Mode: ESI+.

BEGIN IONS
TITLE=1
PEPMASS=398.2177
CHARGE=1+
115.075 26 C6H11O2+
117.055 71 C5H9O3+
127.076 100 C7H11O2+
257.117 22
285.149 28 C18H21O3+ (C2H11NO4 lost)
303.123 36 C17H19O5+ (C3H13NO2 lost)
303.159 36 C18H23O4+ (C2H9NO3 lost)
317.138 26 C18H21O5+ (C2H11NO2 lost)
317.175 34 C19H25O4+ (CH7NO3 lost)
331.117 22
331.154 29 C19H23O5+ (CH9NO2 lost)
335.149 36 C18H23O6+ (C2H9NO lost)
345.170 54 C20H25O5+ (2 H2O + NH3 lost)
349.128 33
363.143 49
363.181 76 C20H27O6+ (H2O + NH3 lost)
381.154 40
381.192 30 C20H29O7+ (NH3 lost)
END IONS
Ion C20H32NO7+, likely [M+NH4]+ of C20H28O7; structure open. Confidence 0.97. tR 6.7 min.

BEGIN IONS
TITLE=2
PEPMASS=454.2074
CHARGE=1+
299.128 41
313.143 43 C19H21O4+ (C3H11NO5 lost)
341.139 54 C20H21O5+ (C2H11NO4 lost)
341.176 37 C21H25O4+ (CH7NO5 lost)
355.154 34 C21H23O5+ (CH9NO4 lost)
355.192 34
359.149 67 C20H23O6+ (C2H9NO3 lost)
373.164 59 C21H25O6+ (CH7NO3 lost)
373.203 37
377.159 42 C20H25O7+ (C2H7NO2 lost)
387.143 58 C21H23O7+ (CH9NO2 lost)
391.174 55
401.159 48
401.197 54
405.153 62
419.170 100 C22H27O8+ (H2O + NH3 lost)
419.210 55
437.175 57
END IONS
Ion C22H32NO9+, likely [M+NH4]+ of C22H28O9; structure open. Confidence 0.97. tR 6.7 min.

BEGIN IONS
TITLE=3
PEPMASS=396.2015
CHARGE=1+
255.138 26 C17H19O2+ (C3H11NO5 lost)
273.149 22 C17H21O3+ (C3H9NO4 lost)
283.133 28 C18H19O3+ (C2H11NO4 lost)
287.164 19 C18H23O3+ (C2H7NO4 lost)
297.149 21 C19H21O3+ (CH9NO4 lost)
301.144 37 C18H21O4+ (C2H9NO3 lost)
315.159 50 C19H23O4+ (CH7NO3 lost)
319.154 29 C18H23O5+ (C2H7NO2 lost)
329.139 30 C19H21O5+ (CH9NO2 lost)
333.170 47 C19H25O5+ (CH5NO2 lost)
343.154 45 C20H23O5+ (2 H2O + NH3 lost)
347.150 34 C19H23O6+ (CH7NO lost)
361.127 20
361.165 100 C20H25O6+ (H2O + NH3 lost)
361.203 20
379.138 22
379.176 76 C20H27O7+ (NH3 lost)
396.204 19 C20H30NO7+ precursor
END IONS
Ion C20H30NO7+, likely [M+NH4]+ of C20H26O7; structure open. Confidence 0.97. tR 6.7 min.

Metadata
Source given for the study: Ocean Environmental Samples
Mass spectrometer: Q Exactive
Method: Q Exactive
Study: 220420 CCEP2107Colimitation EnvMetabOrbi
